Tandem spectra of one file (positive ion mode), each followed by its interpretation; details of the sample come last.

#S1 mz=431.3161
373.2740=100.0 "C24H37O3+ (C3H6O lost)"
355.2634=76.1 "C24H35O2+ (C3H8O2 lost)"
159.1170=35.0 "C12H15+"
391.2844=32.1 "C24H39O4+ (C3H4 lost)"
133.0629=28.1
413.3058=19.9 "C27H41O3+ (H2O lost)"
431.3172=19.8 "C27H43O4+ precursor"
337.2526=12.9 "C24H33O+ (C3H10O3 lost)"
161.1326=12.6 "C12H17+"
133.0993=12.0
Annotation?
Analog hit: a known compound | CC(CCC(=O)OCC=CCO)C1CCC2C3C(=O)CC4CC(O)CCC4(C)C3CCC12C | [M+H]+ | delta -30.0106 | -CH2O. Likely C27H42O4, observed as [M+H]+. The scaffold is a hypothesis. It comes off at 4.6 min.

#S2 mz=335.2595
335.2579=100.0 "C21H35O3+ precursor"
149.1326=60.1 "C11H17+"
299.2361=56.1 "C21H31O+ (2 H2O lost)"
317.2472=54.7 "C21H33O2+ (H2O lost)"
135.1168=47.3 "C10H15+"
281.2260=40.1 "C21H29+ (3 H2O lost)"
109.1012=38.6 "C8H13+"
147.1169=36.6 "C11H15+"
107.0856=33.7 "C8H11+"
255.2106=29.8 "C19H27+ (C2H8O3 lost)"
What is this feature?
[M+H]+ of C21H34O3. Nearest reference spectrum 11-Keto-pregnanediol, C1(C(C)O)CCC2C3CCC4CC(O)CCC4(C)C3C(=O)CC12C; the fit is partial, so an isomer is as likely. (Lipids and lipid-like molecules > Steroids and steroid derivatives). It comes off at 4.5 min.

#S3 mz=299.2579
71.0858=100.0 "C5H11+"
57.0704=95.0 "C4H9+"
81.0700=87.7 "C6H9+"
141.1273=84.4 "C9H17O+"
97.1012=65.3 "C7H13+"
83.0857=63.9 "C6H11+"
69.0702=55.8 "C5H9+"
95.0855=52.7 "C7H11+"
123.1168=45.8 "C9H15+"
109.1012=39.3 "C8H13+"
Which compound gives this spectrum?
The ion is C18H35O3+. Class: Fatty Acyls. It comes off at 5.4 min.

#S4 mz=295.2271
277.2153=100.0 "C18H29O2+ (H2O lost)"
81.0701=80.3 "C6H9+"
95.0857=72.5 "C7H11+"
295.2265=65.6 "C18H31O3+ precursor"
109.1013=54.6 "C8H13+"
67.0546=52.1 "C5H7+"
93.0700=51.6 "C7H9+"
107.0857=48.2 "C8H11+"
121.1012=41.5 "C9H13+"
133.1013=38.8 "C10H13+"
Annotation?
The ion is C18H31O3+. It comes off at 4.1 min.

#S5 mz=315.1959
269.1896=100.0 "C19H25O+ (CH2O2 lost)"
251.1793=56.9 "C19H23+ (CH2O2 + H2O lost)"
195.1168=27.3 "C15H15+"
270.1930=24.1
315.1952=14.6 "C20H27O3+ precursor"
252.1827=12.7
297.1842=12.2 "C20H25O2+ (H2O lost)"
175.1118=10.2 "C12H15O+"
213.1273=7.9 "C15H17O+"
189.1273=6.5 "C13H17O+"
Which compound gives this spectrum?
The ion is C20H27O3+. Class: Prenol lipids. It comes off at 4.0 min.

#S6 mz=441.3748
109.1012=100.0 "C8H13+"
81.0701=72.9 "C6H9+"
95.0856=71.6 "C7H11+"
107.0856=67.0 "C8H11+"
121.1012=60.5 "C9H13+"
135.1168=52.7 "C10H15+"
123.1169=49.2 "C9H15+"
143.1067=46.0 "C8H15O2+"
147.1169=39.7 "C11H15+"
149.1326=38.4 "C11H17+"
Which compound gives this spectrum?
Likely formula C30H48O2 ([M+H]+, ion C30H49O2+). Class: Prenol lipids. It comes off at 5.6 min.
Ranked candidates for C30H48O2 [M+H]+: allobetulone, CC1(C)CCC23CCC4(C)C(CCC5C6(C)CCC(=O)C(C)(C)C6CCC54C)C2C1OC3, p=0.08; Canophyllal, CC1C(=O)CCC2C1(C)CCC1C2(C)CCC2(C)C3CC(C)(C)CCC3(C=O)CCC12C, p=0.06; not listed, p=0.86

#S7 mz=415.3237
119.0856=100.0 "C9H11+"
397.3104=43.0 "C27H41O2+ (H2O lost)"
95.0856=30.6 "C7H11+"
415.3247=30.1 "C27H43O3+ precursor"
107.0857=23.5 "C8H11+"
81.0701=22.9 "C6H9+"
109.1013=22.9 "C8H13+"
133.1013=21.6 "C10H13+"
159.1170=21.5 "C12H15+"
161.1326=21.0 "C12H17+"
Best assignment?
The ion is C27H43O3+. Class: Steroids and steroid derivatives. It comes off at 4.9 min.

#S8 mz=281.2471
69.0702=100.0 "C5H9+"
97.1012=99.7 "C7H13+"
83.0857=96.4 "C6H11+"
81.0701=56.6 "C6H9+"
95.0856=56.1 "C7H11+"
245.2264=53.0 "C18H29+ (2 H2O lost)"
111.1169=47.1 "C8H15+"
109.1012=42.1 "C8H13+"
55.0547=37.0 "C4H7+"
57.0704=37.0 "C4H9+"
Best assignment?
The ion is C18H33O2+. Class: Fatty Acyls. It comes off at 5.2 min.

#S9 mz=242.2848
242.2843=100.0 "C16H36N+ precursor"
57.0704=40.1 "C4H9+"
71.0859=27.5 "C5H11+"
85.1013=15.6 "C6H13+"
200.2009=10.6
95.0857=8.1
109.1017=5.5
81.0700=4.8
69.0703=4.4 "C5H9+"
83.0856=3.9 "C6H11+"
What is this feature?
The ion is C16H36N+. Class: Organonitrogen compounds. It comes off at 5.1 min.

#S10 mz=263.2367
263.2368=100.0 "C18H31O+ precursor"
95.0856=63.8 "C7H11+"
81.0701=61.4 "C6H9+"
245.2265=57.2 "C18H29+ (H2O lost)"
109.1013=47.7 "C8H13+"
67.0546=30.9 "C5H7+"
123.1169=25.5 "C9H15+"
121.1013=21.0 "C9H13+"
133.1013=19.3 "C10H13+"
147.1169=17.4 "C11H15+"
What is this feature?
The ion is C18H31O+. Class: Fatty Acyls. It comes off at 5.3 min.

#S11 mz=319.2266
177.0912=100.0 "C11H13O2+"
273.2209=86.5 "C19H29O+ (CH2O2 lost)"
319.2252=85.1 "C20H31O3+ precursor"
255.2109=54.2 "C19H27+ (CH2O2 + H2O lost)"
301.2157=47.9 "C20H29O2+ (H2O lost)"
137.0599=45.4 "C8H9O2+"
81.0701=37.0 "C6H9+"
123.1169=34.9 "C9H15+"
109.1012=34.2 "C8H13+"
95.0857=34.1 "C7H11+"
What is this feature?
The ion is C20H31O3+. It comes off at 4.1 min.

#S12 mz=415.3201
175.1120=100.0 "C12H15O+"
415.3232=80.6 "C27H43O3+ precursor"
397.3096=65.9 "C27H41O2+ (H2O lost)"
135.0805=60.3 "C9H11O+"
95.0856=55.5 "C7H11+"
189.1275=43.0 "C13H17O+"
81.0701=40.2 "C6H9+"
109.1013=35.1 "C8H13+"
133.0649=32.6 "C9H9O+"
119.0857=31.4 "C9H11+"
Which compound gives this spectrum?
The ion is C27H43O3+. It comes off at 5.1 min.

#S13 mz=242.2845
242.2843=100.0 "C16H36N+ precursor"
57.0704=33.0 "C4H9+"
71.0858=23.0 "C5H11+"
85.1013=14.0 "C6H13+"
141.0732=3.1
159.9691=2.0
131.9742=1.2
81.0702=1.1
109.1009=1.0
What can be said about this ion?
The ion is C16H36N+. Class: Organonitrogen compounds. It comes off at 5.6 min.

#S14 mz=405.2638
105.0700=100.0 "C8H9+"
341.2473=85.7 "C23H33O2+ (CH2O2 + H2O lost)"
369.2426=84.9 "C24H33O3+ (2 H2O lost)"
387.2531=83.8 "C24H35O4+ (H2O lost)"
351.2321=64.6 "C24H31O2+ (3 H2O lost)"
107.0856=45.6 "C8H11+"
95.0856=42.2 "C7H11+"
145.1013=42.1 "C11H13+"
147.1168=38.3 "C11H15+"
133.1012=35.2 "C10H13+"
Which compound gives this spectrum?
Likely formula C24H36O5 ([M+H]+, ion C24H37O5+). Class: Steroids and steroid derivatives. It comes off at 4.2 min.
Ranked candidates for C24H36O5 [M+H]+: 6,7-diketolithocholic acid, CC(CCC(=O)O)C1CCC2C3C(=O)C(=O)C4CC(O)CCC4(C)C3CCC12C, p=0.05; CC(CCC(=O)O)C1CCC2C3CCC4CC(O)C(=O)C(=O)C4(C)C3CCC12C, p=0.04; 2beta,3beta-Dihydroxy-6-oxo-5alpha-chol-7-en-24-oic acid, CC(CCC(=O)O)C1CCC2C3=CC(=O)C4CC(O)C(O)CC4(C)C3CCC21C, p=0.04; not listed, p=0.87

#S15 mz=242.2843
242.2843=100.0 "C16H36N+ precursor"
57.0704=43.5 "C4H9+"
71.0858=32.9 "C5H11+"
85.1013=20.7 "C6H13+"
69.0702=19.7 "C5H9+"
97.1013=17.1 "C7H13+"
83.0857=16.7 "C6H11+"
55.0547=8.0 "C4H7+"
111.1169=6.7 "C8H15+"
58.0738=2.2
Annotation?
The ion is C16H36N+. Class: Organonitrogen compounds. It comes off at 5.4 min.

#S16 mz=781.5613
309.2570=100.0 "C23H33+"
373.2739=86.1 "C24H37O3+"
355.2635=74.7 "C24H35O2+"
145.1012=32.0 "C11H13+"
391.2846=28.7 "C24H39O4+"
337.2524=25.3 "C24H33O+"
310.2603=21.5
374.2773=20.3
356.2667=17.2
149.1326=13.3 "C11H17+"
What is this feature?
The ion is C48H77O8+. Class: Steroids and steroid derivatives. It comes off at 4.7 min.

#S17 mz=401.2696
383.2583=100.0 "C25H35O3+ (H2O lost)"
365.2477=59.7 "C25H33O2+ (2 H2O lost)"
401.2698=48.9 "C25H37O4+ precursor"
384.2617=31.7
366.2515=15.9
119.0856=11.7 "C9H11+"
107.0856=10.5 "C8H11+"
95.0856=10.3 "C7H11+"
81.0702=9.8 "C6H9+"
211.1482=9.8 "C16H19+"
Annotation?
The ion is C25H37O4+. It comes off at 4.4 min.

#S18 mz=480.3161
480.3150=100.0 "C27H46NO4S+ precursor"
75.0266=84.0 "C3H7S+"
307.2412=54.2
109.1013=46.8 "C8H13+"
95.0856=45.9 "C7H11+"
325.2521=41.5 "C23H33O+"
335.2372=41.5 "C24H31O+"
81.0701=37.9 "C6H9+"
107.0856=35.2 "C8H11+"
353.2479=31.7 "C24H33O2+"
What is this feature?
Likely formula C27H45NO4S ([M+H]+, ion C27H46NO4S+). Class: Steroids and steroid derivatives. It comes off at 4.1 min.
Ranked candidates for C27H45NO4S [M+H]+: CSCCNC(=O)C=CC(C)C1CCC2C3C(O)C(O)C4CC(O)CCC4(C)C3CCC12C (in silico), p=0.11; CSCCNC(=O)CC=C(C)C1CCC2C3C(O)CC4CC(O)CCC4(C)C3CC(O)C12C (in silico), p=0.04; not listed, p=0.85

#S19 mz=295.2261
137.0598=100.0 "C8H9O2+"
277.2160=58.4 "C18H29O2+ (H2O lost)"
121.1013=32.7 "C9H13+"
135.1169=30.9 "C10H15+"
81.0701=30.8 "C6H9+"
95.0856=27.9 "C7H11+"
277.1797=27.1
67.0546=23.8 "C5H7+"
107.0856=22.7 "C8H11+"
93.0700=20.0 "C7H9+"
Identity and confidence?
The ion is C18H31O3+. It comes off at 4.4 min.

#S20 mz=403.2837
151.0755=100.0 "C9H11O2+"
191.1066=33.6 "C12H15O2+"
149.0962=30.4 "C10H13O+"
205.1224=14.6 "C13H17O2+"
152.0788=8.5
177.0911=7.5 "C11H13O2+"
95.0855=4.8 "C7H11+"
403.2828=4.7 "C25H39O4+ precursor"
192.1101=4.5
81.0701=4.4 "C6H9+"
Which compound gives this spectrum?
The ion is C25H39O4+. Class: Prenol lipids. It comes off at 5.4 min.

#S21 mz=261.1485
147.0805=100.0 "C10H11O+"
261.1485=42.4 "C16H21O3+ precursor"
243.1380=18.5 "C16H19O2+ (H2O lost)"
148.0838=12.0
215.1434=9.5 "C15H19O+ (CH2O2 lost)"
135.0805=8.5
119.0856=6.9 "C9H11+"
121.0648=5.7
225.1277=5.6
123.0805=4.6 "C8H11O+"
What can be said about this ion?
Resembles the [M+H]+ spectrum of 5-Methylmellein (Cc1ccc(O)c2c1CC(C)OC2=O, m/z 193.0859); the precursor differs by +C5H8. Formula C16H20O3, [M+H]+. The formula is firmer than the structure. It comes off at 4.0 min.

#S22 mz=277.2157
277.2157=100.0 "C18H29O2+ precursor"
93.0700=75.2 "C7H9+"
107.0856=54.2 "C8H11+"
121.1012=53.8 "C9H13+"
135.1168=53.5 "C10H15+"
81.0701=50.3 "C6H9+"
95.0856=40.3 "C7H11+"
179.1429=38.6 "C12H19O+ (C6H10O lost)"
79.0545=36.7 "C6H7+"
71.0859=32.1 "C5H11+"
What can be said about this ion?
The ion is C18H29O2+. It comes off at 5.2 min.

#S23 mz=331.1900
313.1791=100.0 "C20H25O3+ (H2O lost)"
331.1900=80.0 "C20H27O4+ precursor"
159.0805=64.6 "C11H11O+"
203.1066=60.2 "C13H15O2+"
285.1479=28.2 "C18H21O3+ (C2H6O lost)"
269.1896=25.3 "C19H25O+ (CH2O3 lost)"
267.1739=24.9 "C19H23O+ (CH2O2 + H2O lost)"
314.1825=24.4
145.0648=16.1 "C10H9O+"
239.1431=13.8 "C17H19O+ (C3H8O3 lost)"
What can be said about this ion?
The ion is C20H27O4+. Class: Prenol lipids. It comes off at 4.0 min.

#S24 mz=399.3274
399.3273=100.0 "C27H43O2+ precursor"
147.1169=53.6 "C11H15+"
109.1012=51.6 "C8H13+"
95.0856=46.7 "C7H11+"
135.1169=45.1 "C10H15+"
81.0701=44.9 "C6H9+"
161.1326=43.3 "C12H17+"
381.3181=40.8 "C27H41O+ (H2O lost)"
107.0857=35.5 "C8H11+"
257.2264=32.8 "C19H29+"
Best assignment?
Formula only (level 4): ion C27H43O2+; adduct uncertain. It comes off at 5.0 min.

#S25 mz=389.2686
371.2584=100.0 "C24H35O3+ (H2O lost)"
389.2687=44.7 "C24H37O4+ precursor"
372.2618=28.9
175.1119=22.0 "C12H15O+"
353.2478=17.7 "C24H33O2+ (2 H2O lost)"
177.1275=14.0 "C12H17O+"
135.1168=12.0 "C10H15+"
95.0856=11.3 "C7H11+"
157.1014=11.0 "C12H13+"
159.1170=9.8 "C12H15+"
Annotation?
C24H36O4, [M+H]+: CC(CCC(=O)O)C1CCC2C3CC(=O)C4CC(=O)CCC4(C)C3CCC12C or an isomer (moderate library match). The spectrum does not separate it from CC(CCC(=O)O)C1CCC2C3C(=O)CC4CC(=O)CCC4(C)C3CCC12C. It comes off at 4.2 min.

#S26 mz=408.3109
355.2634=100.0 "C24H35O2+ (2 H2O + NH3 lost)"
337.2523=41.3 "C24H33O+ (H9NO3 lost)"
373.2740=39.4 "C24H37O3+ (H2O + NH3 lost)"
356.2666=29.5
338.2556=11.6
374.2772=11.4
319.2419=9.4 "C24H31+ (H11NO4 lost)"
408.3109=9.0 "C24H42NO4+ precursor"
213.1638=7.2 "C16H21+"
227.1793=4.2
Identity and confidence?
The ion is C24H42NO4+. Class: Steroids and steroid derivatives. It comes off at 5.0 min.

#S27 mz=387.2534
387.2534=100.0 "C24H35O4+ precursor"
369.2428=20.8 "C24H33O3+ (H2O lost)"
351.2324=12.2 "C24H31O2+ (2 H2O lost)"
175.1120=11.7 "C12H15O+"
370.2458=5.9
333.2215=5.5 "C24H29O+ (3 H2O lost)"
95.0857=5.4 "C7H11+"
81.0701=4.8
145.1013=4.8 "C11H13+"
181.1224=4.7
Identity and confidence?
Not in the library, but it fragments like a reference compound (CC(CCC(=O)O)C1CCC2C3CC(=O)C4CC(=O)CCC4(C)C3CCC12C) offset by -2.0157 = -H2. Ion C24H35O4+, neutral C24H34O4. Most simply two fewer hydrogens (one more ring or double bond), position undetermined. The formula is firmer than the structure. It comes off at 4.2 min.

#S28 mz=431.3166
431.3157=100.0 "C27H43O4+ precursor"
413.3052=61.1 "C27H41O3+ (H2O lost)"
95.0856=46.8 "C7H11+"
175.1119=29.3 "C12H15O+"
109.1012=28.3 "C8H13+"
81.0701=26.0 "C6H9+"
395.2936=24.5 "C27H39O2+ (2 H2O lost)"
121.1013=19.4 "C9H13+"
107.0856=19.0 "C8H11+"
414.3090=18.6
Identity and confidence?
The ion is C27H43O4+. Class: Steroids and steroid derivatives. It comes off at 5.0 min.
Ranked candidates: 3beta-hydroxycholest-5-en-7-one-26-oate, CC(CCCC(C)C1CCC2C3C(=O)C=C4CC(O)CCC4(C)C3CCC12C)C(=O)O as [M+H]+, p=0.26; CC(CCCC(C)C1CCC2C3C(CCC12C)C1(C)CCC(O)CC1=CC3(O)O)C(=O)O as [M+H-H2O]+, p=0.04; not listed, p=0.70

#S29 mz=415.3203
415.3210=100.0 "C27H43O3+ precursor"
289.2158=24.8 "C19H29O2+"
275.1640=12.5 "C17H23O3+"
83.0857=7.9 "C6H11+"
95.0856=7.1 "C7H11+"
93.0700=6.0 "C7H9+"
397.3090=5.6 "C27H41O2+ (H2O lost)"
57.0704=5.5 "C4H9+"
81.0701=5.3 "C6H9+"
71.0859=5.1 "C5H11+"
Which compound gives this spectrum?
The ion is C27H43O3+. It comes off at 5.5 min.

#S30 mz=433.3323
397.3104=100.0 "C27H41O2+ (2 H2O lost)"
171.1169=44.7 "C13H15+"
71.0859=40.1 "C5H11+"
415.3193=38.0 "C27H43O3+ (H2O lost)"
398.3137=31.8
157.1014=31.6 "C12H13+"
57.0704=31.4 "C4H9+"
95.0856=31.3 "C7H11+"
183.1169=25.2
225.1639=21.9
Best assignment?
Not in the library, but it fragments like cholestan-6-oxo-3,5-diol (LMST01010126) (CC(C)CCCC(C)C1CCC2C3CC(=O)C4(O)CC(O)CCC4(C)C3CCC12C) offset by +13.9793 = +O -H2. That gives C27H44O4 ([M+H]+). The scaffold is a hypothesis. It comes off at 5.4 min.

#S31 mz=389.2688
389.2687=100.0 "C24H37O4+ precursor"
371.2582=69.9 "C24H35O3+ (H2O lost)"
353.2478=66.8 "C24H33O2+ (2 H2O lost)"
325.2523=62.1 "C23H33O+ (CH2O2 + H2O lost)"
147.1168=47.5 "C11H15+"
335.2368=38.1 "C24H31O+ (3 H2O lost)"
354.2510=22.2
175.1118=22.1 "C12H15O+"
145.1013=21.0 "C11H13+"
372.2624=20.9
Best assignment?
The ion is C24H37O4+. Class: Steroids and steroid derivatives. It comes off at 4.8 min.

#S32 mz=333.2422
149.0963=100.0 "C10H13O+"
149.0600=15.8 "C9H9O2+"
151.0755=10.9 "C9H11O2+"
150.0996=10.3
191.1067=5.3 "C12H15O2+"
177.0911=4.9 "C11H13O2+"
189.0910=4.3 "C12H13O2+"
83.0857=3.3
81.0701=3.2
Best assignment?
The ion is C21H33O3+. It comes off at 5.0 min.

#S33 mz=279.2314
81.0701=100.0 "C6H9+"
95.0856=99.1 "C7H11+"
67.0546=70.6 "C5H7+"
149.0235=54.6
109.1013=40.3 "C8H13+"
279.2315=36.8 "C18H31O2+ precursor"
123.1168=28.5 "C9H15+"
137.1326=20.2 "C10H17+"
57.0704=14.5 "C4H9+"
173.1328=13.6
Best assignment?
The ion is C18H31O2+. Class: Fatty Acyls. It comes off at 4.0 min.

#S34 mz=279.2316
81.0701=100.0 "C6H9+"
95.0856=97.0 "C7H11+"
149.0235=68.0
67.0546=66.9 "C5H7+"
109.1013=42.6 "C8H13+"
279.2313=37.3 "C18H31O2+ precursor"
56.9653=29.3
225.1327=26.3
149.0965=24.1 "C10H13O+"
57.0704=23.7 "C4H9+"
What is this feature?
The ion is C18H31O2+. Class: Fatty Acyls. It comes off at 4.4 min.

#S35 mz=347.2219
165.0912=100.0 "C10H13O2+"
203.1067=42.9 "C13H15O2+"
329.2110=23.0 "C21H29O3+ (H2O lost)"
347.2218=16.7 "C21H31O4+ precursor"
205.1225=13.1 "C13H17O2+"
311.2001=12.5 "C21H27O2+ (2 H2O lost)"
177.0913=11.6 "C11H13O2+"
217.1225=10.8 "C14H17O2+"
177.1274=9.4 "C12H17O+"
149.0962=9.3 "C10H13O+"
Annotation?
Likely formula C21H30O4 ([M+H]+, ion C21H31O4+). It comes off at 5.1 min.
Ranked candidates for C21H30O4 [M+H]+: Cc1c(C)c2c(c(C)c1O)C=CC(C)(CCCC(C)CCC(=O)O)O2 (in silico), p=0.13; not listed, p=0.87

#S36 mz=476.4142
109.1012=100.0 "C8H13+"
95.0856=75.5 "C7H11+"
81.0701=74.5 "C6H9+"
107.0856=67.3 "C8H11+"
135.1168=57.1 "C10H15+"
121.1013=55.2 "C9H13+"
93.0700=45.1 "C7H9+"
69.0703=44.5 "C5H9+"
123.1169=42.2 "C9H15+"
119.0856=40.0 "C9H11+"
Which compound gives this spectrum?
Likely formula C30H50O3 ([M+NH4]+, ion C30H54NO3+). Class: Prenol lipids. It comes off at 5.6 min.

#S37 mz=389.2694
389.2697=100.0 "C24H37O4+ precursor"
371.2580=72.6 "C24H35O3+ (H2O lost)"
353.2472=35.6 "C24H33O2+ (2 H2O lost)"
175.1119=34.2 "C12H15O+"
324.2401=33.9
370.2455=25.6
95.0856=23.5 "C7H11+"
372.2616=21.7
109.0648=17.8 "C7H9O+"
97.0649=16.9 "C6H9O+"
Which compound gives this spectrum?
The ion is C24H37O4+. Class: Steroids and steroid derivatives. It comes off at 4.4 min.

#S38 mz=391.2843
355.2634=100.0 "C24H35O2+ (2 H2O lost)"
373.2740=58.5 "C24H37O3+ (H2O lost)"
159.1169=57.8 "C12H15+"
356.2666=30.7
105.0699=22.2 "C8H9+"
133.1012=19.4 "C10H13+"
374.2774=18.4
337.2523=18.2 "C24H33O+ (3 H2O lost)"
145.1012=15.4 "C11H13+"
161.1326=14.8 "C12H17+"
Identity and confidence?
The ion is C24H39O4+. Class: Steroids and steroid derivatives. It comes off at 4.6 min.

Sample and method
Sample origin: Rattus norvegicus
Acquired on: Q Exactive
Material: feces
Study: ONR RatStudy
MassIVE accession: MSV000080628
